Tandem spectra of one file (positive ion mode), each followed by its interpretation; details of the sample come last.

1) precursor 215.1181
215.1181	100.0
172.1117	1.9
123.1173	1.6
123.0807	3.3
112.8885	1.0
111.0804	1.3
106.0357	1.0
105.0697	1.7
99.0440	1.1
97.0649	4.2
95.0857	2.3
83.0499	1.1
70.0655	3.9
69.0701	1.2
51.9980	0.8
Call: Composition C13H15N2O+; not identified further. Confidence 0.98. It comes off at 261 s.
Assigned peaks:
- 69.0701 = C5H9+
- 70.0655 = C4H8N+
- 83.0499 = C5H7O+
- 95.0857 = C7H11+
- 97.0649 = C6H9O+
- 105.0697 = C8H9+
- 111.0804 = C7H11O+
- 123.0807 = C8H11O+ (loss of C5H4N2)
- 172.1117 = C12H14N+ (loss of HNCO)
- 215.1181 = precursor

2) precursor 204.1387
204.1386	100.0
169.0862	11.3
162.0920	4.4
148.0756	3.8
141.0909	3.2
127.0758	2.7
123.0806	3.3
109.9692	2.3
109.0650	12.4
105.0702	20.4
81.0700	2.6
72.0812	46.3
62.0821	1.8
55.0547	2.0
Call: Composition C13H18NO+; not identified further. Confidence 1.00. It comes off at 262 s.
Assigned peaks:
- 55.0547 = C4H7+
- 72.0812 = C4H10N+
- 81.0700 = C6H9+
- 105.0702 = C8H9+ (loss of C5H9NO)
- 109.0650 = C7H9O+ (loss of C6H9N)
- 123.0806 = C8H11O+ (loss of C5H7N)
- 148.0756 = C9H10NO+ (loss of C4H8)
- 162.0920 = C10H12NO+ (loss of C3H6)
- 204.1386 = precursor

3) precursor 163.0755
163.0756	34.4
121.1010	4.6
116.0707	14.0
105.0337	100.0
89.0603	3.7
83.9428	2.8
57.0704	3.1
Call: Composition C10H11O2+; not identified further. Confidence 1.00. It comes off at 263 s.
Ranked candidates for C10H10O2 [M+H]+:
- Benzoylacetone, CC(=O)CC(=O)c1ccccc1, p=0.48
- Allyl benzoate, C=CCOC(=O)c1ccccc1, p=0.10
- none of these, p=0.42
Assigned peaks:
- 105.0337 = C7H5O+ (loss of C3H6O)
- 163.0756 = precursor

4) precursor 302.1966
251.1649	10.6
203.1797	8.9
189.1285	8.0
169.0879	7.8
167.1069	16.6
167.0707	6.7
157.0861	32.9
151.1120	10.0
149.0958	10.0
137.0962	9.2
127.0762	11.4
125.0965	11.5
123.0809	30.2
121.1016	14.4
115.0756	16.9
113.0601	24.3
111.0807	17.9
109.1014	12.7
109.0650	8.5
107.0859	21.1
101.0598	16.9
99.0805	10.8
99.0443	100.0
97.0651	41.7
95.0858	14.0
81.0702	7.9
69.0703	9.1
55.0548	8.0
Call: C15H28NO5+; most likely C15H24O5 as [M+NH4]+. No structure assigned. Confidence 0.95. It comes off at 264 s.
Assigned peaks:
- 55.0548 = C4H7+
- 69.0703 = C5H9+
- 81.0702 = C6H9+
- 95.0858 = C7H11+
- 97.0651 = C6H9O+
- 99.0443 = C5H7O2+
- 99.0805 = C6H11O+
- 101.0598 = C5H9O2+
- 107.0859 = C8H11+
- 109.0650 = C7H9O+
- 109.1014 = C8H13+
- 111.0807 = C7H11O+
- 113.0601 = C6H9O2+
- 115.0756 = C6H11O2+
- 121.1016 = C9H13+
- 123.0809 = C8H11O+
- 125.0965 = C8H13O+
- 127.0762 = C7H11O2+
- 137.0962 = C9H13O+
- 149.0958 = C10H13O+
- 151.1120 = C10H15O+
- 157.0861 = C8H13O3+
- 167.1069 = C10H15O2+
- 189.1285 = C13H17O+

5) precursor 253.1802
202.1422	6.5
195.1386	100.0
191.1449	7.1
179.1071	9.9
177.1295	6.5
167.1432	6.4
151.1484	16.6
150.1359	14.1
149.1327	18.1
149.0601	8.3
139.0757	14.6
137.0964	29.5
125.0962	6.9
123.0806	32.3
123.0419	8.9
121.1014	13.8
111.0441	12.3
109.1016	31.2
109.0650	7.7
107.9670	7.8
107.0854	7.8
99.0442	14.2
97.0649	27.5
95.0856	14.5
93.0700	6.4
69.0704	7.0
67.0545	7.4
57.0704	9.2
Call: C15H25O3+; most likely C15H24O3 as [M+H]+. No structure assigned. Confidence 0.95. It comes off at 265 s.
Assigned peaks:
- 57.0704 = C4H9+
- 67.0545 = C5H7+
- 69.0704 = C5H9+
- 93.0700 = C7H9+
- 95.0856 = C7H11+
- 97.0649 = C6H9O+
- 99.0442 = C5H7O2+
- 107.0854 = C8H11+
- 109.0650 = C7H9O+
- 109.1016 = C8H13+
- 111.0441 = C6H7O2+
- 121.1014 = C9H13+
- 123.0806 = C8H11O+
- 125.0962 = C8H13O+
- 137.0964 = C9H13O+
- 139.0757 = C8H11O2+
- 149.1327 = C11H17+
- 151.1484 = C11H19+
- 167.1432 = C11H19O+ (loss of C4H6O2)
- 179.1071 = C11H15O2+ (loss of C4H10O)
- 195.1386 = C12H19O2+ (loss of C3H6O)

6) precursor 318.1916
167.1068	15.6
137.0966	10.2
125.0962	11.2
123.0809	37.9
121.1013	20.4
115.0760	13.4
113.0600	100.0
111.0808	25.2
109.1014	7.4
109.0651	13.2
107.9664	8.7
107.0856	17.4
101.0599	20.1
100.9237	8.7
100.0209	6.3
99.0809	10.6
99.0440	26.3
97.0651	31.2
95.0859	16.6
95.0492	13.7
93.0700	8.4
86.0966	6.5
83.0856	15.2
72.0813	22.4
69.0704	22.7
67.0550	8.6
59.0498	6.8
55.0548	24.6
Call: Composition C15H28NO6+; not identified further. Confidence 0.96. It comes off at 266 s.
Assigned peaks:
- 55.0548 = C4H7+
- 59.0498 = C3H7O+
- 67.0550 = C5H7+
- 69.0704 = C5H9+
- 83.0856 = C6H11+
- 93.0700 = C7H9+
- 95.0492 = C6H7O+
- 95.0859 = C7H11+
- 97.0651 = C6H9O+
- 99.0440 = C5H7O2+
- 99.0809 = C6H11O+
- 101.0599 = C5H9O2+
- 107.0856 = C8H11+
- 109.0651 = C7H9O+
- 109.1014 = C8H13+
- 111.0808 = C7H11O+
- 113.0600 = C6H9O2+
- 115.0760 = C6H11O2+
- 121.1013 = C9H13+
- 123.0809 = C8H11O+
- 125.0962 = C8H13O+
- 137.0966 = C9H13O+
- 167.1068 = C10H15O2+

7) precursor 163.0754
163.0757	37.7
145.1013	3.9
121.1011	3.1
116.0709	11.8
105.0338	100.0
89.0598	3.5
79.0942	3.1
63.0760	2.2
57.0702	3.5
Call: Composition C10H11O2+; not identified further. Confidence 1.00. It comes off at 268 s.
Ranked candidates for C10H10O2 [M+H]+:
- Benzoylacetone, CC(=O)CC(=O)c1ccccc1, p=0.48
- Allyl benzoate, C=CCOC(=O)c1ccccc1, p=0.10
- none of these, p=0.42
Assigned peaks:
- 105.0338 = C7H5O+ (loss of C3H6O)
- 163.0757 = precursor

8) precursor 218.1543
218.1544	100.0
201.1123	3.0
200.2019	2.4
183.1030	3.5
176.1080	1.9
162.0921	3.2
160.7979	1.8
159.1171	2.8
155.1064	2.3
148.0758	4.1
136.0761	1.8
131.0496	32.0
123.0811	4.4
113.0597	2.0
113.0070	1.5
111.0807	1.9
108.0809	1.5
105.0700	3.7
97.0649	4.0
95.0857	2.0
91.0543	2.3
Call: C14H20NO+; most likely C14H19NO as [M+H]+. No structure assigned. Class: Cinnamic acids and derivatives. Confidence 0.95. It comes off at 273 s.
Ranked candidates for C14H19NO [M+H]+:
- N-(2-methylbutyl)-3-phenylprop-2-enamide, CCC(C)CNC(=O)C=Cc1ccccc1, p=0.17
- N-pentyl-3-phenylprop-2-enamide, CCCCCNC(=O)C=Cc1ccccc1, p=0.12
- N-(3-methylbutyl)-3-phenylprop-2-enamide, CC(C)CCNC(=O)C=Cc1ccccc1, p=0.06
- none of these, p=0.65
Assigned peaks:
- 91.0543 = C7H7+
- 95.0857 = C7H11+
- 97.0649 = C6H9O+
- 105.0700 = C8H9+
- 108.0809 = C7H10N+
- 111.0807 = C7H11O+
- 123.0811 = C8H11O+ (loss of C6H9N)
- 131.0496 = C9H7O+ (loss of C5H13N)
- 136.0761 = C8H10NO+ (loss of C6H10)
- 148.0758 = C9H10NO+ (loss of C5H10)
- 159.1171 = C12H15+ (loss of C2H5NO)
- 162.0921 = C10H12NO+ (loss of C4H8)
- 176.1080 = C11H14NO+ (loss of C3H6)
- 218.1544 = precursor

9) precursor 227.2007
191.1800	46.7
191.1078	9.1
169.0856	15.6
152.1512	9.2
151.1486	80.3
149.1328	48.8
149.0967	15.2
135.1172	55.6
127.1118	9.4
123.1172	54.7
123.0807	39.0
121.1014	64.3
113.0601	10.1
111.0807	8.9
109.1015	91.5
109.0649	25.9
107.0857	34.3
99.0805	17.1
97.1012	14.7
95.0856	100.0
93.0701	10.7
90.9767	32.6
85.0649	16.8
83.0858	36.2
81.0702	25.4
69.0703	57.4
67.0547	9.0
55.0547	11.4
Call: Composition C14H27O2+; not identified further. Confidence 1.00. It comes off at 303 s.
Assigned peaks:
- 55.0547 = C4H7+
- 67.0547 = C5H7+
- 69.0703 = C5H9+
- 81.0702 = C6H9+
- 83.0858 = C6H11+
- 85.0649 = C5H9O+
- 93.0701 = C7H9+
- 95.0856 = C7H11+
- 97.1012 = C7H13+
- 99.0805 = C6H11O+
- 107.0857 = C8H11+
- 109.0649 = C7H9O+
- 109.1015 = C8H13+
- 111.0807 = C7H11O+
- 113.0601 = C6H9O2+
- 121.1014 = C9H13+
- 123.0807 = C8H11O+
- 123.1172 = C9H15+
- 127.1118 = C8H15O+
- 149.1328 = C11H17+ (loss of C3H10O2)
- 151.1486 = C11H19+ (loss of C3H8O2)
- 191.1800 = C14H23+ (loss of 2 H2O)

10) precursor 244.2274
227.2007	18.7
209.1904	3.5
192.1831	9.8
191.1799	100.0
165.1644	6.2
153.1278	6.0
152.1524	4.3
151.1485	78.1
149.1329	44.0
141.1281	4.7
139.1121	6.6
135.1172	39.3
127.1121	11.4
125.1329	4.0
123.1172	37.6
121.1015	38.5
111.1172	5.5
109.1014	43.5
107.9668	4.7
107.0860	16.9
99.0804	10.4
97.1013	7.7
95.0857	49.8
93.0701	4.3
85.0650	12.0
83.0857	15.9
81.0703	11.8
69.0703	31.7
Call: Composition C14H30NO2+; not identified further. Confidence 1.00. It comes off at 305 s.
Assigned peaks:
- 69.0703 = C5H9+
- 81.0703 = C6H9+
- 83.0857 = C6H11+
- 85.0650 = C5H9O+
- 93.0701 = C7H9+
- 95.0857 = C7H11+
- 97.1013 = C7H13+
- 99.0804 = C6H11O+
- 107.0860 = C8H11+
- 109.1014 = C8H13+
- 111.1172 = C8H15+
- 121.1015 = C9H13+
- 123.1172 = C9H15+
- 125.1329 = C9H17+
- 127.1121 = C8H15O+
- 141.1281 = C9H17O+
- 149.1329 = C11H17+ (loss of C3H13NO2)
- 151.1485 = C11H19+ (loss of C3H11NO2)
- 165.1644 = C12H21+ (loss of C2H9NO2)
- 191.1799 = C14H23+ (loss of 2 H2O + NH3)
- 227.2007 = C14H27O2+ (loss of NH3)

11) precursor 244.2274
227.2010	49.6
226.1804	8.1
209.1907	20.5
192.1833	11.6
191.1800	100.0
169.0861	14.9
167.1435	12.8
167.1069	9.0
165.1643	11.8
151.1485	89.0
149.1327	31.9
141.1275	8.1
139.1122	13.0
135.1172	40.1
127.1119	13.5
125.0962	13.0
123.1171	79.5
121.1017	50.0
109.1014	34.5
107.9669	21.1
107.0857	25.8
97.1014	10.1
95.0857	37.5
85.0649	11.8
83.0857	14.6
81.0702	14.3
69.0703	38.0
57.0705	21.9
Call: Composition C14H30NO2+; not identified further. Confidence 1.00. It comes off at 312 s.
Assigned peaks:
- 57.0705 = C4H9+
- 69.0703 = C5H9+
- 81.0702 = C6H9+
- 83.0857 = C6H11+
- 85.0649 = C5H9O+
- 95.0857 = C7H11+
- 97.1014 = C7H13+
- 107.0857 = C8H11+
- 109.1014 = C8H13+
- 121.1017 = C9H13+
- 123.1171 = C9H15+
- 125.0962 = C8H13O+
- 127.1119 = C8H15O+
- 141.1275 = C9H17O+
- 149.1327 = C11H17+ (loss of C3H13NO2)
- 151.1485 = C11H19+ (loss of C3H11NO2)
- 165.1643 = C12H21+ (loss of C2H9NO2)
- 167.1435 = C11H19O+ (loss of C3H11NO)
- 191.1800 = C14H23+ (loss of 2 H2O + NH3)
- 209.1907 = C14H25O+ (loss of H2O + NH3)
- 227.2010 = C14H27O2+ (loss of NH3)

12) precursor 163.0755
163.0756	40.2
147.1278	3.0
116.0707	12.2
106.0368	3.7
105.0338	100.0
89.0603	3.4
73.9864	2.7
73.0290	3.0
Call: Composition C10H11O2+; not identified further. Confidence 1.00. It comes off at 313 s.
Ranked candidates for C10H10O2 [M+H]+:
- Benzoylacetone, CC(=O)CC(=O)c1ccccc1, p=0.48
- Allyl benzoate, C=CCOC(=O)c1ccccc1, p=0.10
- none of these, p=0.42
Assigned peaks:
- 105.0338 = C7H5O+ (loss of C3H6O)
- 163.0756 = precursor

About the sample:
Sample origin: Homo sapiens
Instrument: Q Exactive
Preparation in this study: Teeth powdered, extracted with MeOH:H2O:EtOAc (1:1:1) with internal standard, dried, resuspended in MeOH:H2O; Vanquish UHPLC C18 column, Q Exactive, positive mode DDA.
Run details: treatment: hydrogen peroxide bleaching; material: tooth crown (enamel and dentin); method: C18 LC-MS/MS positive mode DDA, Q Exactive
Dataset: phase 3 300 human teeth samples
Keywords: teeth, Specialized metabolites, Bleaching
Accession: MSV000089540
